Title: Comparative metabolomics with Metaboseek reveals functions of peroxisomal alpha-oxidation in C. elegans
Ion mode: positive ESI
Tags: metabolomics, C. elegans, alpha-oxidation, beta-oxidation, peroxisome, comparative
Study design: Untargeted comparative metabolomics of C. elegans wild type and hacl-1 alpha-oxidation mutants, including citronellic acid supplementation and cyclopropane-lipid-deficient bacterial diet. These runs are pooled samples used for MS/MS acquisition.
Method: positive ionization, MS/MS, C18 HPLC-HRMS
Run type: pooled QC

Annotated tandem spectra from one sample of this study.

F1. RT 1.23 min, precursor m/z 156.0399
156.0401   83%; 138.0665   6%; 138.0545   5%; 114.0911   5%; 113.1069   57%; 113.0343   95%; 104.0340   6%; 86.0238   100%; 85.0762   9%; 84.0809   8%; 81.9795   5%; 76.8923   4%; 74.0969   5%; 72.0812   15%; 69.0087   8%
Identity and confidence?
Main product ions: 113.0343 C4H5N2O2+, 86.0238 C3H4NO2+. C5H6N3O3+; most likely C5H5N3O3 as [M+H]+. No structure assigned.

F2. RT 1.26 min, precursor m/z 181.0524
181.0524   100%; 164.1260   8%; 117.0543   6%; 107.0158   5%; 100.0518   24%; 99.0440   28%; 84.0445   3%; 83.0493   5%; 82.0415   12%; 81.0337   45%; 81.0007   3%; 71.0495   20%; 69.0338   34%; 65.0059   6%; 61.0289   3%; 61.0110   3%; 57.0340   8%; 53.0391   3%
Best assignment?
Assigned ions: 99.0440 C5H7O2+, 81.0337 C5H5O+, 69.0338 C4H5O+. The ion is C6H13O4S+.
Ranked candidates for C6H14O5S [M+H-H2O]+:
C[S+]([O-])CC(O)C(O)C(O)CO (in silico) (17%)
other (83%)

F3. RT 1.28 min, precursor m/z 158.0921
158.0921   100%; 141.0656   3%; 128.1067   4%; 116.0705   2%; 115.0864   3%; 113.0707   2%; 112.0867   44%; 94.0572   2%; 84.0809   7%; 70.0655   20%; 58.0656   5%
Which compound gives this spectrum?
Main product ions: 112.0867 C5H10N3+, 84.0809 C5H10N+, 70.0655 C4H8N+. C6H12N3O2+; most likely C6H11N3O2 as [M+H]+. No structure assigned. Likely class: Carboxylic acids and derivatives.
Ranked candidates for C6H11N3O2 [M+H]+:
2-amino-5-(cyanoamino)pentanoic acid, N#CNCCCC(N)C(=O)O (30%)
NC1=NCCCC(C(=O)O)N1 (23%)
2-amino-2-(propyliminomethylimino)acetic acid, CCCN=CN=C(N)C(=O)O (4%)
other (43%)

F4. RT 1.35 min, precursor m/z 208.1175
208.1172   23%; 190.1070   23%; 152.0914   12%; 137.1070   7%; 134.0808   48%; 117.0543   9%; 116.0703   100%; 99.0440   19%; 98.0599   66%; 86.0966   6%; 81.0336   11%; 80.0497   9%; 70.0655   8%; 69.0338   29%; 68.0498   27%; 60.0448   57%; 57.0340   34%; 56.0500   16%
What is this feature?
Peaks explained: 134.0808 C5H12NO3+, 116.0703 C5H10NO2+, 98.0599 C5H8NO+, 60.0448 C2H6NO+. C8H18NO5+; most likely C8H17NO5 as [M+H]+. No structure assigned.

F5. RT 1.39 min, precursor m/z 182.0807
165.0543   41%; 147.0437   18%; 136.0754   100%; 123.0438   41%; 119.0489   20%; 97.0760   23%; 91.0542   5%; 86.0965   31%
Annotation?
Neutral losses: CH2O2 (formic acid (or H2O + CO)) to 136.0754. Diagnostic: 136.0754 tyrosine immonium. Putatively Tyrosine (C9H11NO3, [M+H]+): OC(=O)C(N)Cc1ccc(O)cc1 A positional isomer or stereoisomer could give the same spectrum. Class: Organic acids and derivatives / Carboxylic acids and derivatives.

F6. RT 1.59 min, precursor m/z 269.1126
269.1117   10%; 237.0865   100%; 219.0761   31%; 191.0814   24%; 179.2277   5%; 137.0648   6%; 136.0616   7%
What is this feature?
Fragments: 237.0865 C11H13N2O4+, 219.0761 C11H11N2O3+, 191.0814 C10H11N2O2+. C12H17N2O5+; most likely C12H16N2O5 as [M+H]+. No structure assigned.

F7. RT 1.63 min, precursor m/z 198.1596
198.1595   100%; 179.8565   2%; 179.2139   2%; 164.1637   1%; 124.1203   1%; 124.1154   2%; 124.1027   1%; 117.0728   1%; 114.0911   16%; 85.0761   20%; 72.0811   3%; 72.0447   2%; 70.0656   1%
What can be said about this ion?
Main product ions: 114.0911 C6H12NO+, 85.0761 C4H9N2+, 72.0811 C4H10N+, 72.0447 C3H6NO+, 70.0656 C4H8N+. The ion is C10H20N3O+.

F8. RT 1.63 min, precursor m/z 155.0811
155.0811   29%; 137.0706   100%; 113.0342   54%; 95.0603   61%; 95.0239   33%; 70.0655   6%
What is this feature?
Fragment formulas: 137.0706 C7H9N2O+, 95.0603 C5H7N2+. The ion is C7H11N2O2+.

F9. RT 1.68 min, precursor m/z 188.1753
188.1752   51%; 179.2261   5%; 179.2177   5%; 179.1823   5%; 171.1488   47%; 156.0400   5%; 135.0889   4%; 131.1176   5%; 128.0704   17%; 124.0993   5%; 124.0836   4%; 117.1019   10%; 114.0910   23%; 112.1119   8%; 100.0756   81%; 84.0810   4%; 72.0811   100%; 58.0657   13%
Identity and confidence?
Peaks explained: 171.1488 C9H19N2O+, 117.1019 C5H13N2O+, 114.0910 C6H12NO+, 100.0756 C5H10NO+, 72.0811 C4H10N+, 58.0657 C3H8N+. C9H21N3O, seen as [M+H]+. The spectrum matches N1-Acetylspermidine, CC(=O)NCCCNCCCCN (MSI level 2). (Organic acids and derivatives / Carboximidic acids and derivatives)

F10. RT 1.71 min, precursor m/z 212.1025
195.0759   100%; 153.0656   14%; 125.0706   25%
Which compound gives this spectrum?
C9H14N3O3+; most likely C9H13N3O3 as [M+H]+. No structure assigned. Likely class: Carboxylic acids and derivatives.
Ranked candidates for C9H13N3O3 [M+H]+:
NC(=O)CC1NC(=O)C2CCCN2C1=O (in silico) (21%)
other (79%)

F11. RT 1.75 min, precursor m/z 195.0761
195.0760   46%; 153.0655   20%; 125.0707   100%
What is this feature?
Fragments: 153.0655 C7H9N2O2+, 125.0707 C6H9N2O+. The ion is C9H11N2O3+.

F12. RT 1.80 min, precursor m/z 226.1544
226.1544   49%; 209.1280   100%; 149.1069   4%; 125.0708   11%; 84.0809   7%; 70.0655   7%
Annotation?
C11H20N3O2+; most likely C11H19N3O2 as [M+H]+. No structure assigned. Likely class: Carboxylic acids and derivatives.
Ranked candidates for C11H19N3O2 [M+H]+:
NCCCCC1NC(=O)C2CCCN2C1=O (40%)
other (60%)
